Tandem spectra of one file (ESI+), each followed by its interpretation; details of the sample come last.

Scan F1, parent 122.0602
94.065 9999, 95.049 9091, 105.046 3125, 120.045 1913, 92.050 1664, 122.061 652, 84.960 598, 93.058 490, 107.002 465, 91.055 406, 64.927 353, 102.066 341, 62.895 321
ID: Ion C7H8NO+, likely [M+H]+ of C7H7NO; structure open. Confidence 0.92. RT = 7.3 min.
Peak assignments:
- m/z 92.050 C6H6N+ loss of CH2O
- m/z 94.065 C6H8N+ loss of CO
- m/z 95.049 C6H7O+ loss of HCN
- m/z 122.061 C7H8NO+ (precursor)
Possible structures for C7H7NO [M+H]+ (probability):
- 40% Formanilide, O=CNc1ccccc1
- 12% 4-Aminobenzaldehyde, Nc1ccc(C=O)cc1
- 48% something else

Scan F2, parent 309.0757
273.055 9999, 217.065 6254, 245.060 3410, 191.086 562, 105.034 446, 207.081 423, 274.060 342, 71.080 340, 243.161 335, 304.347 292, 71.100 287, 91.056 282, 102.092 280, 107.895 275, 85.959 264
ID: Ion formula C18H13O5+; adduct and structure open. Confidence 0.99. RT = 7.2 min.
Peak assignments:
- m/z 105.034 C7H5O+
- m/z 191.086 C15H11+
- m/z 207.081 C15H11O+
- m/z 217.065 C16H9O+ loss of C2H4O4
- m/z 245.060 C17H9O2+ loss of CH2O2 + H2O

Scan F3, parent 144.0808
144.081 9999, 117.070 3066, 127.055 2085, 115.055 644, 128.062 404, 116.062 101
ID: Ion formula C10H10N+; adduct and structure open. Confidence 1.00. RT = 7.4 min.
Peak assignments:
- m/z 115.055 C9H7+ loss of CH3N
- m/z 117.070 C9H9+ loss of HCN
- m/z 127.055 C10H7+ loss of NH3
- m/z 128.062 C10H8+•
- m/z 144.081 C10H10N+ (precursor)

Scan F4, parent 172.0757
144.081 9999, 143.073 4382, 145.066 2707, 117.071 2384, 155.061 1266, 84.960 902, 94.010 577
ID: Ion formula C11H10NO+; adduct and structure open. Confidence 1.00. RT = 7.6 min.
Peak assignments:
- m/z 117.071 C9H9+ loss of C2HNO
- m/z 143.073 C10H9N+•
- m/z 144.081 C10H10N+ loss of CO
- m/z 145.066 C10H9O+ loss of HCN
Possible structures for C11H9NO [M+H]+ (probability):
- 18% 2-(1H-indol-3-yl)prop-2-enal, C=C(C=O)c1c[nH]c2ccccc12
- 82% something else

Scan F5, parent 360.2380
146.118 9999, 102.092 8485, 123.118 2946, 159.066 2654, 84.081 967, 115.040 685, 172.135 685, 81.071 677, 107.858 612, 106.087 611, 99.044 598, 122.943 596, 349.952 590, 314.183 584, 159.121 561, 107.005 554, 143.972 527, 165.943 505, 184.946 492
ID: Ion C18H34NO6+, likely [M+H]+ of C18H33NO6; structure open. Confidence 0.97. RT = 6.2 min.
Peak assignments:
- m/z 81.071 C6H9+
- m/z 84.081 C5H10N+
- m/z 99.044 C5H7O2+
- m/z 102.092 C5H12NO+
- m/z 106.087 C4H12NO2+
- m/z 115.040 C5H7O3+
- m/z 123.118 C9H15+
- m/z 146.118 C7H16NO2+
- m/z 159.066 C7H11O4+
- m/z 172.135 C9H18NO2+
Possible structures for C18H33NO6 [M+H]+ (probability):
- 4% COC(=O)CCC(=O)OC1CC(C)(C)N(OCC(C)(C)O)C(C)(C)C1
- 3% CC(C)(O)CON1C(C)(C)CC(OC(=O)CCCC(=O)O)CC1(C)C
- 3% CC1(C)CC(O)CC(C)(C)N1CCOCCOC(=O)CCCC(=O)O (in silico)
- 90% something else

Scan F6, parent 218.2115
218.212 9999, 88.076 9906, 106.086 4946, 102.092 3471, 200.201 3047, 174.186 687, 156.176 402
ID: Ion formula C12H28NO2+; adduct and structure open. Confidence 1.00. RT = 8.0 min.
Peak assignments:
- m/z 156.176 C10H22N+ loss of C2H6O2
- m/z 174.186 C10H24NO+ loss of C2H4O
- m/z 200.201 C12H26NO+ loss of H2O
- m/z 218.212 C12H28NO2+ (precursor)

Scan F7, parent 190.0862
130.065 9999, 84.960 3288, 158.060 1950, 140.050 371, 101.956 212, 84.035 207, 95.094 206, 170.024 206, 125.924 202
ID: Ion C11H12NO2+, likely [M+H]+ of C11H11NO2; structure open. Confidence 0.99. RT = 8.4 min.
Peak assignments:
- m/z 130.065 C9H8N+ loss of C2H4O2
- m/z 158.060 C10H8NO+ loss of CH4O
Possible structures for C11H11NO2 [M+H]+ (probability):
- 35% Indole-3-propionic acid, O=C(O)CCc1c[nH]c2ccccc12
- 65% something else

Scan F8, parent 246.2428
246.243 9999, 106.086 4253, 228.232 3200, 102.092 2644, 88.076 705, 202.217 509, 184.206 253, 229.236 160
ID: Ion formula C14H32NO2+; adduct and structure open. Confidence 1.00. RT = 8.8 min.
Peak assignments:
- m/z 184.206 C12H26N+ loss of C2H6O2
- m/z 202.217 C12H28NO+ loss of C2H4O
- m/z 228.232 C14H30NO+ loss of H2O
- m/z 246.243 C14H32NO2+ (precursor)

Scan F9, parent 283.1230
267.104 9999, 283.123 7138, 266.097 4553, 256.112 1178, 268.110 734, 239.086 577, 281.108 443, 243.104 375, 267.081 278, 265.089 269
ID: Ion C20H15N2+, likely [M+H]+ of C20H14N2; structure open. Confidence 0.99. RT = 7.4 min.
Peak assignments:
- m/z 239.086 C19H11+ loss of CH4N2
- m/z 256.112 C19H14N+ loss of HCN
- m/z 266.097 C20H12N+ loss of NH3
- m/z 267.104 C20H13N+•
- m/z 283.123 C20H15N2+ (precursor)
Possible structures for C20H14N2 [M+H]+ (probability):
- 31% Nc1cc2[nH]c3ccc4ccccc4c3c2c2ccccc12
- 5% perylene-3,9-diamine, Nc1ccc2c3cccc4c(N)ccc(c5cccc1c52)c43
- 3% c1ccc2c3c(ccc2c1)Nc1c(ccc2ccccc12)N3
- 61% something else

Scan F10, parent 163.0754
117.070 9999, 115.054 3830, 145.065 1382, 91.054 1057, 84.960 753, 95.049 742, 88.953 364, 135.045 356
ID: Ion C10H11O2+, likely [M+H]+ of C10H10O2; structure open. Confidence 0.96. RT = 8.5 min.
Peak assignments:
- m/z 91.054 C7H7+ loss of C3H4O2
- m/z 95.049 C6H7O+ loss of C4H4O
- m/z 115.054 C9H7+ loss of CH4O2
- m/z 117.070 C9H9+ loss of CH2O2
- m/z 145.065 C10H9O+ loss of H2O

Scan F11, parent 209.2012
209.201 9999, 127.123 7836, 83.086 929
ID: Ion C13H25N2+, likely [M+H]+ of C13H24N2; structure open. Confidence 0.91. RT = 7.9 min.
Peak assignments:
- m/z 83.086 C6H11+
- m/z 127.123 C7H15N2+ loss of C6H10
- m/z 209.201 C13H25N2+ (precursor)

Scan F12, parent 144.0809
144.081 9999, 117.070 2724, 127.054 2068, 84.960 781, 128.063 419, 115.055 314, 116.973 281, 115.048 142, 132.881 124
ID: Ion formula C10H10N+; adduct and structure open. Confidence 1.00. RT = 8.6 min.
Peak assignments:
- m/z 115.055 C9H7+ loss of CH3N
- m/z 117.070 C9H9+ loss of HCN
- m/z 127.054 C10H7+ loss of NH3
- m/z 128.063 C10H8+•
- m/z 144.081 C10H10N+ (precursor)

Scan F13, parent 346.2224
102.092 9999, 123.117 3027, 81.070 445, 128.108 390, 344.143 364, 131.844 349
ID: Ion C17H32NO6+, likely [M+H]+ of C17H31NO6; structure open. Confidence 0.98. RT = 5.0 min.
Peak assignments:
- m/z 81.070 C6H9+
- m/z 102.092 C5H12NO+
- m/z 123.117 C9H15+
Possible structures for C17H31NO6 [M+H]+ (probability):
- 16% CC1(C)CC(OC(=O)CCC(=O)OCCO)CC(C)(C)N1CCO (in silico)
- 5% CC1(C)CC(OCCOC(=O)CCC(=O)O)CC(C)(C)N1CCO (in silico)
- 79% something else

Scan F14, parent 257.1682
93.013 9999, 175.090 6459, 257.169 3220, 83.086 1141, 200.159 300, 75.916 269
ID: Ion C13H25N2OS+, likely [M+H]+ of C13H24N2OS; structure open. Confidence 0.98. RT = 8.8 min.
Peak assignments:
- m/z 83.086 C6H11+
- m/z 175.090 C7H15N2OS+ loss of C6H10
- m/z 257.169 C13H25N2OS+ (precursor)

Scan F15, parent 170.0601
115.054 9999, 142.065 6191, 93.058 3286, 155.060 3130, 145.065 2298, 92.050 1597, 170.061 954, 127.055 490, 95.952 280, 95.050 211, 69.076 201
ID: Ion formula C11H8NO+; adduct and structure open. Confidence 1.00. RT = 8.9 min.
Peak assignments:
- m/z 115.054 C9H7+ loss of C2HNO
- m/z 127.055 C10H7+ loss of HNCO
- m/z 142.065 C10H8N+ loss of CO
- m/z 170.061 C11H8NO+ (precursor)

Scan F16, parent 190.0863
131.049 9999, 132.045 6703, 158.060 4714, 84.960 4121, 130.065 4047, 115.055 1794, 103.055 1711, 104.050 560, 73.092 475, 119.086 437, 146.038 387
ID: Ion formula C11H12NO2+; adduct and structure open. Confidence 1.00. RT = 7.6 min.
Peak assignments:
- m/z 103.055 C8H7+ loss of C3H5NO2
- m/z 104.050 C7H6N+ loss of C4H6O2
- m/z 115.055 C9H7+ loss of C2H5NO2
- m/z 119.086 C9H11+ loss of C2HNO2
- m/z 130.065 C9H8N+ loss of C2H4O2
- m/z 131.049 C9H7O+ loss of C2H5NO
- m/z 132.045 C8H6NO+ loss of C3H6O
- m/z 158.060 C10H8NO+ loss of CH4O

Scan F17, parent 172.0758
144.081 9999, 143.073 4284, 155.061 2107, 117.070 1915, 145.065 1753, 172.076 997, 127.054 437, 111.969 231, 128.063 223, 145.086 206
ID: Ion formula C11H10NO+; adduct and structure open. Confidence 1.00. RT = 8.2 min.
Peak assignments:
- m/z 117.070 C9H9+ loss of C2HNO
- m/z 127.054 C10H7+ loss of CH3NO
- m/z 143.073 C10H9N+•
- m/z 144.081 C10H10N+ loss of CO
- m/z 145.065 C10H9O+ loss of HCN
- m/z 172.076 C11H10NO+ (precursor)

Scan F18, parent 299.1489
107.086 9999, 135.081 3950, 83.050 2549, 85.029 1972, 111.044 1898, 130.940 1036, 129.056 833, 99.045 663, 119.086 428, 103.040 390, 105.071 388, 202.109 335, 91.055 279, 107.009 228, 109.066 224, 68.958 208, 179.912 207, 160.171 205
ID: Ion C15H23O6+, likely [M+H]+ of C15H22O6; structure open. Confidence 0.94. RT = 8.2 min.
Peak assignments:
- m/z 83.050 C5H7O+
- m/z 85.029 C4H5O2+
- m/z 99.045 C5H7O2+
- m/z 107.086 C8H11+
- m/z 111.044 C6H7O2+
- m/z 119.086 C9H11+
- m/z 129.056 C6H9O3+
- m/z 135.081 C9H11O+
Possible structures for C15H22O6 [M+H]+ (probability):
- 13% Cc1ccc(C2OCC(O)C(C(O)C(O)CO)O2)cc1C
- 8% Cc1ccc(C2OC(CO)C(O)C(C(O)CO)O2)cc1C
- 6% Cc1ccc(C2OCC(O)C(C(O)C(O)CO)O2)c(C)c1
- 73% something else

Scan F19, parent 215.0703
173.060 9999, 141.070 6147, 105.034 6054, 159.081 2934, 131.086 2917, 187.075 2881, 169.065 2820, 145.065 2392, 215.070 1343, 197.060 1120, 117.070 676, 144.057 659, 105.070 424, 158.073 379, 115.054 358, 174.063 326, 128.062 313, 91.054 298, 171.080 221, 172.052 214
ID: Ion formula C13H11O3+; adduct and structure open. Confidence 1.00. RT = 9.1 min.
Peak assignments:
- m/z 105.034 C7H5O+
- m/z 117.070 C9H9+ loss of C4H2O3
- m/z 131.086 C10H11+ loss of C3O3
- m/z 141.070 C11H9+ loss of C2H2O3
- m/z 145.065 C10H9O+ loss of C3H2O2
- m/z 159.081 C11H11O+ loss of C2O2
- m/z 169.065 C12H9O+ loss of CH2O2
- m/z 173.060 C11H9O2+ loss of C2H2O
- m/z 187.075 C12H11O2+ loss of CO
- m/z 197.060 C13H9O2+ loss of H2O
- m/z 215.070 C13H11O3+ (precursor)

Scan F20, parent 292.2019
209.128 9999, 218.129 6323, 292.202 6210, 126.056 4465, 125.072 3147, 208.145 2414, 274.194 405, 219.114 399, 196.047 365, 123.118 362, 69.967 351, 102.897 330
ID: Ion C16H26N3O2+, likely [M+H]+ of C16H25N3O2; structure open. Class: Organonitrogen compounds. Confidence 0.97. RT = 8.3 min.
Peak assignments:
- m/z 125.072 C6H9N2O+
- m/z 126.056 C6H8NO2+
- m/z 208.145 C11H18N3O+ loss of C5H8O
- m/z 209.128 C11H17N2O2+ loss of C5H9N
- m/z 218.129 C12H16N3O+ loss of C4H10O
- m/z 292.202 C16H26N3O2+ (precursor)

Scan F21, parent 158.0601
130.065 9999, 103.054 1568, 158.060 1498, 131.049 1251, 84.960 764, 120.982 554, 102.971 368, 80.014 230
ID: Ion formula C10H8NO+; adduct and structure open. Confidence 1.00. RT = 7.4 min.
Peak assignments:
- m/z 103.054 C8H7+ loss of C2HNO
- m/z 130.065 C9H8N+ loss of CO
- m/z 131.049 C9H7O+ loss of HCN
- m/z 158.060 C10H8NO+ (precursor)

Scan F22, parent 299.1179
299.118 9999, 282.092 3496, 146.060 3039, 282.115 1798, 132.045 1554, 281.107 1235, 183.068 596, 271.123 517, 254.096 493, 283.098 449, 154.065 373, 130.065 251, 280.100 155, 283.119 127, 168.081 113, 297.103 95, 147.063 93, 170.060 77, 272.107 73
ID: Ion C20H15N2O+, likely [M+H]+ of C20H14N2O; structure open. Confidence 0.92. RT = 8.3 min.
Peak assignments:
- m/z 130.065 C9H8N+
- m/z 132.045 C8H6NO+
- m/z 146.060 C9H8NO+
- m/z 154.065 C11H8N+
- m/z 183.068 C12H9NO+•
- m/z 254.096 C19H12N+ loss of CH3NO
- m/z 271.123 C19H15N2+ loss of CO
- m/z 281.107 C20H13N2+ loss of H2O
- m/z 282.092 C20H12NO+ loss of NH3
- m/z 282.115 C20H14N2+•
- m/z 299.118 C20H15N2O+ (precursor)

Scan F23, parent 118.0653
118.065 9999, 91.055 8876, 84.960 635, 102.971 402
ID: Ion formula C8H8N+; adduct and structure open. Confidence 1.00. RT = 8.4 min.
Peak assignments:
- m/z 91.055 C7H7+ loss of HCN
- m/z 118.065 C8H8N+ (precursor)

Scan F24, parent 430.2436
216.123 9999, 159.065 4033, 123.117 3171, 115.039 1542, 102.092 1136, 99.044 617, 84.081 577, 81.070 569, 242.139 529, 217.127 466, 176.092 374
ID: Ion formula C21H36NO8+; adduct and structure open. Class: Carboxylic acids and derivatives. Confidence 0.99. RT = 7.2 min.
Peak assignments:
- m/z 81.070 C6H9+
- m/z 84.081 C5H10N+
- m/z 99.044 C5H7O2+
- m/z 102.092 C5H12NO+
- m/z 115.039 C5H7O3+
- m/z 123.117 C9H15+
- m/z 159.065 C7H11O4+
- m/z 216.123 C10H18NO4+
- m/z 242.139 C12H20NO4+

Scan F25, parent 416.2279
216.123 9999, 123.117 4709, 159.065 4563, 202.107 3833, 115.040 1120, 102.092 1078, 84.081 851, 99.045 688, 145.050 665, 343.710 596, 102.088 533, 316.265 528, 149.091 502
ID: Ion formula C20H34NO8+; adduct and structure open. Confidence 0.96. RT = 6.4 min.
Peak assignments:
- m/z 84.081 C5H10N+
- m/z 99.045 C5H7O2+
- m/z 102.092 C5H12NO+
- m/z 115.040 C5H7O3+
- m/z 123.117 C9H15+
- m/z 145.050 C6H9O4+
- m/z 159.065 C7H11O4+
- m/z 202.107 C9H16NO4+
- m/z 216.123 C10H18NO4+

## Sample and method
Mass spectrometer: Thermo Fusion
Run type: standard
Material: metabolite standards
Title: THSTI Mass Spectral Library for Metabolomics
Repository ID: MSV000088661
